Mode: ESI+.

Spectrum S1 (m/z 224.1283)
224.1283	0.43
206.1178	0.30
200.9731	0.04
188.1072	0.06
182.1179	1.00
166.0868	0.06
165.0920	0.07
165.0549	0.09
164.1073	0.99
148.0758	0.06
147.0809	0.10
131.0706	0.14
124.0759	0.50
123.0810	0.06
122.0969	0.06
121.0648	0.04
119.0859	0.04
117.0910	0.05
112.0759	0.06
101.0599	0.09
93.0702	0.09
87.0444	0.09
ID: Ion formula C12H18NO3+; adduct and structure open. (p = 1.00). Observed at 196 s.
Peak assignments: m/z 87.0444 C4H7O2+; m/z 93.0702 C7H9+; m/z 101.0599 C5H9O2+; m/z 112.0759 C6H10NO+; m/z 117.0910 C6H13O2+; m/z 119.0859 C9H11+; m/z 121.0648 C8H9O+; m/z 122.0969 C8H12N+; m/z 123.0810 C8H11O+; m/z 124.0759 C7H10NO+; m/z 131.0706 C6H11O3+ (C6H7N lost); m/z 147.0809 C10H11O+ (C2H7NO2 lost); m/z 148.0758 C9H10NO+ (C3H8O2 lost); m/z 164.1073 C10H14NO+ (C2H4O2 lost); m/z 165.0549 C9H9O3+ (C3H9N lost); m/z 165.0920 C10H13O2+ (C2H5NO lost); m/z 166.0868 C9H12NO2+ (C3H6O lost); m/z 182.1179 C10H16NO2+ (C2H2O lost); m/z 188.1072 C12H14NO+ (2 H2O lost); m/z 206.1178 C12H16NO2+ (H2O lost); m/z 224.1283 C12H18NO3+ precursor

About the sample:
Source given for the study: Ocean Environmental Samples
MS platform: Q Exactive
Method: Q Exactive
Title: 220420 EcoHABMBARI0421 EnvMetabOrbi
